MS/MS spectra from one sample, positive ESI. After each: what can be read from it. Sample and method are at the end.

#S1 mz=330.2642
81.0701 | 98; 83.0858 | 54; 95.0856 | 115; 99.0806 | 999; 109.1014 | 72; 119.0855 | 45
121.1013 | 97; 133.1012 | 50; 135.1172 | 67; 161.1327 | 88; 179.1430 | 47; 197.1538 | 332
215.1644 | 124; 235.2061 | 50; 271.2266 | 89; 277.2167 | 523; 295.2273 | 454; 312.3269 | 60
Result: The ion is C18H36NO4+. (p = 1.00). It comes off at 10.0 min.
Peak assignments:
- 81.0701 = C6H9+
- 83.0858 = C6H11+
- 95.0856 = C7H11+
- 99.0806 = C6H11O+
- 109.1014 = C8H13+
- 119.0855 = C9H11+
- 121.1013 = C9H13+
- 133.1012 = C10H13+
- 135.1172 = C10H15+
- 161.1327 = C12H17+
- 179.1430 = C12H19O+
- 197.1538 = C12H21O2+
- 215.1644 = C12H23O3+
- 235.2061 = C16H27O+
- 271.2266 = C16H31O3+
- 277.2167 = C18H29O2+
- 295.2273 = C18H31O3+

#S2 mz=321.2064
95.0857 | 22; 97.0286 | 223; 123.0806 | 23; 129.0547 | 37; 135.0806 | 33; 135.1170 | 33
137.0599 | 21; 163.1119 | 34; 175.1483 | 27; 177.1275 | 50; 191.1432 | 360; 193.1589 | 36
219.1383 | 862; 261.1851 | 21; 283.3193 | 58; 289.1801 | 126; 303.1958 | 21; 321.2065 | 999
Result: Ion C19H29O4+, likely [M+H]+ of C19H28O4; structure open. (p = 0.72). It comes off at 10.1 min.
Peak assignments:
- 97.0286 = C5H5O2+
- 129.0547 = C6H9O3+
- 177.1275 = C12H17O+
- 191.1432 = C13H19O+
- 193.1589 = C13H21O+
- 219.1383 = C14H19O2+
- 289.1801 = C18H25O3+
- 321.2065 = C19H29O4+ precursor

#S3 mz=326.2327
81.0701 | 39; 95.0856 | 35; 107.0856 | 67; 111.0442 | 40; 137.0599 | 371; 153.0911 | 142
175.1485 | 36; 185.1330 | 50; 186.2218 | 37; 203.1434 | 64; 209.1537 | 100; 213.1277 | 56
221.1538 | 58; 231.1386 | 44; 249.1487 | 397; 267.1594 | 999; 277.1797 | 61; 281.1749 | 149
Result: The ion is C18H32NO4+. (p = 1.00). It comes off at 10.1 min.
Peak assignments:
- 107.0856 = C8H11+
- 137.0599 = C8H9O2+
- 153.0911 = C9H13O2+
- 209.1537 = C13H21O2+
- 213.1277 = C15H17O+
- 221.1538 = C14H21O2+
- 231.1386 = C15H19O2+
- 249.1487 = C15H21O3+
- 267.1594 = C15H23O4+
- 277.1797 = C17H25O3+
- 281.1749 = C16H25O4+

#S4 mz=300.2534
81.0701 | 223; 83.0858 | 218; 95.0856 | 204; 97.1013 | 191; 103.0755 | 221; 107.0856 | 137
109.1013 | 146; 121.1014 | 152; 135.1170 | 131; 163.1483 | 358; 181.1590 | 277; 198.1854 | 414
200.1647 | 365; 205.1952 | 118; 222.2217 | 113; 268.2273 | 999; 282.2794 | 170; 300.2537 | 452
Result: The ion is C17H34NO3+. (p = 0.99). It comes off at 10.1 min.
Peak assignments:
- 81.0701 = C6H9+
- 83.0858 = C6H11+
- 95.0856 = C7H11+
- 97.1013 = C7H13+
- 103.0755 = C5H11O2+
- 107.0856 = C8H11+
- 109.1013 = C8H13+
- 121.1014 = C9H13+
- 135.1170 = C10H15+
- 163.1483 = C12H19+
- 181.1590 = C12H21O+
- 198.1854 = C12H24NO+
- 200.1647 = C11H22NO2+
- 205.1952 = C15H25+
- 222.2217 = C15H28N+
- 268.2273 = C16H30NO2+
- 300.2537 = C17H34NO3+ precursor

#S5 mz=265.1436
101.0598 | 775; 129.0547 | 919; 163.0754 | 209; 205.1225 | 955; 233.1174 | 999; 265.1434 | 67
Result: The ion is C15H21O4+. (p = 1.00). It comes off at 10.0 min.
Peak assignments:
- 101.0598 = C5H9O2+
- 129.0547 = C6H9O3+
- 163.0754 = C10H11O2+
- 205.1225 = C13H17O2+
- 233.1174 = C14H17O3+
- 265.1434 = C15H21O4+ precursor

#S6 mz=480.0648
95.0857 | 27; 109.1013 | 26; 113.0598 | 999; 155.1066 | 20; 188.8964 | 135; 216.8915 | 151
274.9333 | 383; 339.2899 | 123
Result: No confident match or formula. It comes off at 10.1 min.

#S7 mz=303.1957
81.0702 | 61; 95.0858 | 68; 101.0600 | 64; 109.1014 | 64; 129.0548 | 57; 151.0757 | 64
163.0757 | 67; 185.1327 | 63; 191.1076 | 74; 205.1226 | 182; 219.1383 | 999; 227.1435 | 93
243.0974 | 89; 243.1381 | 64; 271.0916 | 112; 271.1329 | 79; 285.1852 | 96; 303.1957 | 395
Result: The ion is C19H27O3+. (p = 1.00). It comes off at 10.0 min.
Peak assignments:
- 81.0702 = C6H9+
- 95.0858 = C7H11+
- 101.0600 = C5H9O2+
- 109.1014 = C8H13+
- 129.0548 = C6H9O3+
- 151.0757 = C9H11O2+
- 163.0757 = C10H11O2+
- 185.1327 = C14H17+
- 191.1076 = C12H15O2+
- 205.1226 = C13H17O2+
- 219.1383 = C14H19O2+
- 227.1435 = C16H19O+
- 243.1381 = C16H19O2+
- 285.1852 = C19H25O2+
- 303.1957 = C19H27O3+ precursor

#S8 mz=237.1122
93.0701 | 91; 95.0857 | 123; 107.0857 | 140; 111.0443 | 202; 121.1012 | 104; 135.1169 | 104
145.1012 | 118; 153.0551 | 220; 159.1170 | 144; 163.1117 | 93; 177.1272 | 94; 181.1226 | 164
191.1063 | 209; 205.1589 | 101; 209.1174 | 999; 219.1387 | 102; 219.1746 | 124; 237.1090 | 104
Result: The ion is C13H17O4+. (p = 0.99). It comes off at 10.0 min.
Peak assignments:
- 93.0701 = C7H9+
- 95.0857 = C7H11+
- 107.0857 = C8H11+
- 111.0443 = C6H7O2+
- 121.1012 = C9H13+
- 135.1169 = C10H15+
- 145.1012 = C11H13+
- 153.0551 = C8H9O3+
- 159.1170 = C12H15+
- 163.1117 = C11H15O+
- 181.1226 = C11H17O2+
- 191.1063 = C12H15O2+
- 209.1174 = C12H17O3+
Structure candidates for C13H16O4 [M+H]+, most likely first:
- CC1(C)CC(=O)C2=C(C1)OC1OC(=O)CC21C: 0.06
- CC1(C)CC(=O)C2=C(C1)OC1(CCC(=O)O1)C2: 0.06
- other: 0.88

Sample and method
Source given for the study: Ocean Environmental Samples
Instrument: Q Exactive
Method: Q Exactive LC-MS
Study: 220420 PlumesBlooms EnvMetabOrbi
